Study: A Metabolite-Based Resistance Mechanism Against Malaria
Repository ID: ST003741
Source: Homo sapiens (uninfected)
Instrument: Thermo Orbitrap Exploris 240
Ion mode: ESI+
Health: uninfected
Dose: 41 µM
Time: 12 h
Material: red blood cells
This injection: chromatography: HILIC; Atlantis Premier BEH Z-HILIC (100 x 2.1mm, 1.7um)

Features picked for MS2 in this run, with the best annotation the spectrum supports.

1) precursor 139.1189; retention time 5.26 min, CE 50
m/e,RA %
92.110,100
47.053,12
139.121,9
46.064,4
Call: Unknown.

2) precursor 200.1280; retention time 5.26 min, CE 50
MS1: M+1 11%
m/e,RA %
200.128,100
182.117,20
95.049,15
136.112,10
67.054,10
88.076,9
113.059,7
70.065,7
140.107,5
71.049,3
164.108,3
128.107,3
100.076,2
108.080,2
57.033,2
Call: The ion is C10H18NO3+. Confidence 1.00.
Peaks: 200.128 = C10H18NO3+ (precursor); 182.117 = C10H16NO2+ loss of H2O; 140.107 = C8H14NO+ loss of C2H4O2; 136.112 = C9H14N+ loss of CH2O2 + H2O; 128.107 = C7H14NO+ loss of C3H4O2; 113.059 = C6H9O2+ loss of C4H9NO; 108.080 = C7H10N+ loss of C3H8O3; 100.076 = C5H10NO+; 95.049 = C6H7O+; 88.076 = C4H10NO+; 71.049 = C4H7O+; 70.065 = C4H8N+; 67.054 = C5H7+; 57.033 = C3H5O+

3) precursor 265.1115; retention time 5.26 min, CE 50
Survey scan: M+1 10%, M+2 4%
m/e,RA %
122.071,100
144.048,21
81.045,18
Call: The ion is C12H17N4OS+. Likely class: Diazines. Confidence 1.00.
Peaks: 144.048 = C6H10NOS+; 122.071 = C6H8N3+; 81.045 = C4H5N2+

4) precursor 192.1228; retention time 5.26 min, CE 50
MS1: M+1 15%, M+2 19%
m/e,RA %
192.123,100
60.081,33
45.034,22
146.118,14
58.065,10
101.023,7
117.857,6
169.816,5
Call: The ion is C8H18NO4+. Confidence 1.00.
Peaks: 192.123 = C8H18NO4+ (precursor); 146.118 = C7H16NO2+ loss of CH2O2; 101.023 = C4H5O3+ loss of C4H13NO; 60.081 = C3H10N+; 58.065 = C3H8N+; 45.034 = C2H5O+

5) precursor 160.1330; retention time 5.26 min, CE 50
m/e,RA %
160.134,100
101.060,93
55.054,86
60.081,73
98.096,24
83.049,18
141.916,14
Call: The ion is C8H18NO2+. Confidence 1.00.
Peaks: 160.134 = C8H18NO2+ (precursor); 101.060 = C5H9O2+ loss of C3H9N; 98.096 = C6H12N+ loss of C2H6O2; 83.049 = C5H7O+ loss of C3H11NO; 60.081 = C3H10N+; 55.054 = C4H7+

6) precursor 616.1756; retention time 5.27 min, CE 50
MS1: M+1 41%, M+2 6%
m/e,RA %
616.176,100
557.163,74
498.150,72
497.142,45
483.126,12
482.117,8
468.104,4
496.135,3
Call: No confident match or formula.

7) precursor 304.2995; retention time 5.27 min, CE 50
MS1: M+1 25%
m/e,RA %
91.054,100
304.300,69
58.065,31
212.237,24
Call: [M]+ of C21H38N: Benzododecinium, CCCCCCCCCCCC[N+](C)(C)Cc1ccccc1, or an isomer much like it. Likely class: Benzene and substituted derivatives. Confidence 0.97.
Peaks: 304.300 = C21H38N+ (precursor); 212.237 = C14H30N+ loss of C7H8; 91.054 = C7H7+; 58.065 = C3H8N+
Chance of each structure for C21H38N [M]+: Benzododecinium, CCCCCCCCCCCC[N+](C)(C)Cc1ccccc1 0.97; something else 0.03

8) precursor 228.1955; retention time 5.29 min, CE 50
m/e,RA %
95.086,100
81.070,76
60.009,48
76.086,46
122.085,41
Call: The ion is C13H26NO2+. Confidence 1.00.
Peaks: 95.086 = C7H11+; 81.070 = C6H9+; 60.009 = CH2NO2+
Chance of each structure for C13H22O2 [M+NH4]+: Neryl propionate, CCC(=O)OCC=C(C)CCC=C(C)C 0.30; 1,5-Dimethyl-1-vinylhex-4-enyl propionate, C=CC(C)(CCC=C(C)C)OC(=O)CC 0.04; something else 0.66

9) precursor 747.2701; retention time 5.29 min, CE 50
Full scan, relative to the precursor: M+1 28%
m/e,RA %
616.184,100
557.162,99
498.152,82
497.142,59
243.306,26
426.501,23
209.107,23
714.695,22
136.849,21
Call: Not annotated.

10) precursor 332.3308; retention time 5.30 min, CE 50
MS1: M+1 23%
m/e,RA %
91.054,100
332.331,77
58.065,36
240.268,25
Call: [M]+ of C23H42N: Benzyl-dimethyl-tetradecylammonium, CCCCCCCCCCCCCC[N+](C)(C)Cc1ccccc1, or an isomer much like it. Likely class: Benzene and substituted derivatives. Confidence 0.97.
Peaks: 332.331 = C23H42N+ (precursor); 240.268 = C16H34N+ loss of C7H8; 91.054 = C7H7+; 58.065 = C3H8N+
Chance of each structure for C23H42N [M]+: Benzyl-dimethyl-tetradecylammonium, CCCCCCCCCCCCCC[N+](C)(C)Cc1ccccc1 0.97; something else 0.03

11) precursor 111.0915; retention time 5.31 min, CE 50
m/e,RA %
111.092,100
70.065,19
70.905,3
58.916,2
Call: The ion is C6H11N2+. Confidence 0.99.
Peaks: 111.092 = C6H11N2+ (precursor); 70.065 = C4H8N+ loss of C2H3N

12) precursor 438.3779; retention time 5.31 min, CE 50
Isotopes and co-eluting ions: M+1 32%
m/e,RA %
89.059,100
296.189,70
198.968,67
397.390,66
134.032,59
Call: No confident match or formula.

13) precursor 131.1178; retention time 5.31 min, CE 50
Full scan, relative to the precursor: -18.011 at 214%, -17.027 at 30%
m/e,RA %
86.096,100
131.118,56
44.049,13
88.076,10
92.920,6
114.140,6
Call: Likely formula C6H14N2O ([M+H]+, ion C6H15N2O+). Likely class: Carboxylic acids and derivatives. Confidence 0.98.
Peaks: 131.118 = C6H15N2O+ (precursor); 88.076 = C4H10NO+ loss of C2H5N; 86.096 = C5H12N+ loss of CH3NO; 44.049 = C2H6N+ loss of C4H9NO
Chance of each structure for C6H14N2O [M+H]+: isoleucinamide, CCC(C)C(N)C(N)=O 0.21; CC(C)CC(N)C(N)=O 0.11; something else 0.68

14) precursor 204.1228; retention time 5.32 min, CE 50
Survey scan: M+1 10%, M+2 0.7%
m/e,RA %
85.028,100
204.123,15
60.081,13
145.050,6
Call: Neutral formula C9H17NO4 ([M+H]+); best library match Acetylcarnitine, SMILES CC(=O)OC(CC(=O)[O-])C[N+](C)(C)C. A positional isomer or stereoisomer could give the same spectrum.
Peaks: 204.123 = C9H18NO4+ (precursor); 145.050 = C6H9O4+ loss of C3H9N; 85.028 = C4H5O2+ acylcarnitine marker; 60.081 = C3H10N+ protonated trimethylamine

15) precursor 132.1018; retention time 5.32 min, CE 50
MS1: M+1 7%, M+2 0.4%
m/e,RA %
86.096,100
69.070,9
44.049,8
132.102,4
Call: Tentative: Leucine (C6H13NO2, [M+H]+), OC(=O)C(N)CC(C)C, or a close isomer. Alternative with the same formula: Norleucine (CCCCC(N)C(=O)O). Compound class: Organic acids and derivatives > Carboxylic acids and derivatives.
Peaks: 132.102 = C6H14NO2+ (precursor); 86.096 = C5H12N+ loss of CH2O2; 69.070 = C5H9+ loss of CH5NO2; 44.049 = C2H6N+ loss of C4H8O2

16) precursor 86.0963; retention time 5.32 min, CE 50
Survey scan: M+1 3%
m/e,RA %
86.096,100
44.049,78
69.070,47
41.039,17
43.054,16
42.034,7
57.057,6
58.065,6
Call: The ion is C5H12N+. Possibly formed in the source. Confidence 1.00.
Peaks: 86.096 = C5H12N+ (precursor); 69.070 = C5H9+ loss of NH3; 58.065 = C3H8N+ loss of C2H4; 44.049 = C2H6N+ loss of C3H6; 43.054 = C3H7+ loss of C2H5N; 42.034 = C2H4N+ loss of C3H8; 41.039 = C3H5+ loss of C2H7N

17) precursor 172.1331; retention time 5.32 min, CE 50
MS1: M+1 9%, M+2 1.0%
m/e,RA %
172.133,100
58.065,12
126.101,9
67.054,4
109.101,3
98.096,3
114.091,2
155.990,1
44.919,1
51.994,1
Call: The ion is C9H18NO2+. Confidence 1.00.
Peaks: 172.133 = C9H18NO2+ (precursor); 114.091 = C6H12NO+ loss of C3H6O; 109.101 = C8H13+ loss of CH5NO2; 98.096 = C6H12N+ loss of C3H6O2; 67.054 = C5H7+; 58.065 = C3H8N+

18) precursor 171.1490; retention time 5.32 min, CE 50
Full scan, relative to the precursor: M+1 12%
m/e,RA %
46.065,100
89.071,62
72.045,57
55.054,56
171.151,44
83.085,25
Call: 3-Cyclohexyl-1,1-dimethylurea, CN(C)C(=O)NC1CCCCC1; C9H18N2O, [M+H]+. No standard was run. Likely class: Organic carbonic acids and derivatives. Confidence 0.92.
Peaks: 171.151 = C9H19N2O+ (precursor); 89.071 = C3H9N2O+ loss of C6H10; 83.085 = C6H11+ (*C1CCCCC1); 72.045 = C3H6NO+ loss of C6H13N; 55.054 = C4H7+; 46.065 = C2H8N+
Chance of each structure for C9H18N2O [M+H]+: 3-Cyclohexyl-1,1-dimethylurea, CN(C)C(=O)NC1CCCCC1 0.92; something else 0.08

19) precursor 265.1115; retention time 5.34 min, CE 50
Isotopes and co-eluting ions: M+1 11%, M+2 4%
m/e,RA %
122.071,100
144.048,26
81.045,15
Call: The ion is C12H17N4OS+. Confidence 1.00.
Peaks: 144.048 = C6H10NOS+; 122.071 = C6H8N3+; 81.045 = C4H5N2+

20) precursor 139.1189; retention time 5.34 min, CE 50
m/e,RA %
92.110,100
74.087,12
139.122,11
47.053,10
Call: No annotation.

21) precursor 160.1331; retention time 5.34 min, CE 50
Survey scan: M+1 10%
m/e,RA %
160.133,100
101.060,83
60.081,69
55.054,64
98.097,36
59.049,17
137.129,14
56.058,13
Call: The ion is C8H18NO2+. Confidence 1.00.
Peaks: 160.133 = C8H18NO2+ (precursor); 101.060 = C5H9O2+ loss of C3H9N; 98.097 = C6H12N+ loss of C2H6O2; 60.081 = C3H10N+; 59.049 = C3H7O+; 55.054 = C4H7+

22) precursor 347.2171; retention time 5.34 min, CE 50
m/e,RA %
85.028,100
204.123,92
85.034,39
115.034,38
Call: The ion is C16H31N2O6+. Confidence 0.93.
Peaks: 204.123 = C9H18NO4+; 85.028 = C4H5O2+

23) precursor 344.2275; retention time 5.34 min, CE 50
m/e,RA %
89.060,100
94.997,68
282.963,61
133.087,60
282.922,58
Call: heptaethylene glycol, OCCOCCOCCOCCOCCOCCOCCO; C14H30O8, [M+NH4]+. No standard was run. Confidence 0.96.
Peaks: 133.087 = C6H13O3+ (*CCOCCOCCO); 94.997 = CH3O5+; 89.060 = C4H9O2+ (*CCOCCO)
Chance of each structure for C14H30O8 [M+NH4]+: heptaethylene glycol, OCCOCCOCCOCCOCCOCCOCCO 0.96; something else 0.04

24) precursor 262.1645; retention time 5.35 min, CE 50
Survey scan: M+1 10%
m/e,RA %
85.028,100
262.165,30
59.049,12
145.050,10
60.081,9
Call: Fragments are those of a acylcarnitine. Mass fits CAR 5:0;O, C12H23NO5, as [M+H]+. Only the carbons, unsaturation and extra oxygens of the chain are known.
Peaks: 262.165 = C12H24NO5+ (precursor); 145.050 = C6H9O4+; 85.028 = C4H5O2+; 60.081 = C3H10N+; 59.049 = C3H7O+

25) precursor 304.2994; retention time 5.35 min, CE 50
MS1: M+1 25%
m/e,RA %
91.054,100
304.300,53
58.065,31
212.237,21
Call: [M]+ of C21H38N: Benzododecinium, CCCCCCCCCCCC[N+](C)(C)Cc1ccccc1, or an isomer much like it. Confidence 0.97.
Peaks: 304.300 = C21H38N+ (precursor); 212.237 = C14H30N+ loss of C7H8; 91.054 = C7H7+; 58.065 = C3H8N+
Chance of each structure for C21H38N [M]+: Benzododecinium, CCCCCCCCCCCC[N+](C)(C)Cc1ccccc1 0.97; something else 0.03

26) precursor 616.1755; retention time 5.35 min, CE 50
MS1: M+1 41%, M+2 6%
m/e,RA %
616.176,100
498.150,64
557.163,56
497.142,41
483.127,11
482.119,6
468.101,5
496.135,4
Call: No annotation.

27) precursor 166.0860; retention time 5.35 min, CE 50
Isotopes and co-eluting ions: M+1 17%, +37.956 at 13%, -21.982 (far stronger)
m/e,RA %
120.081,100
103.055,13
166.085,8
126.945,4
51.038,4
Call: Likely formula C9H11NO2 ([M+H]+, ion C9H12NO2+). Confidence 0.93.
Peaks: 166.085 = C9H12NO2+ (precursor); 120.081 = C8H10N+ loss of CH2O2; 103.055 = C8H7+ loss of CH5NO2
Chance of each structure for C9H11NO2 [M+H]+: Phenylalanine, NC(Cc1ccccc1)C(=O)O 0.37; Atrolactamide, CC(O)(C(N)=O)c1ccccc1 0.03; something else 0.60

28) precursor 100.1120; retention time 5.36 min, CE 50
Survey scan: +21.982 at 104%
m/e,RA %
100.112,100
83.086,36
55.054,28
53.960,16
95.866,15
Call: The ion is C6H14N+. Confidence 1.00.
Peaks: 100.112 = C6H14N+ (precursor); 83.086 = C6H11+ loss of NH3; 55.054 = C4H7+ loss of C2H7N

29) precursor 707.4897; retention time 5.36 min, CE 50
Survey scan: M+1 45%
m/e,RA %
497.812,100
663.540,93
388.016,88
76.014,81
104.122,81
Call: Not annotated.
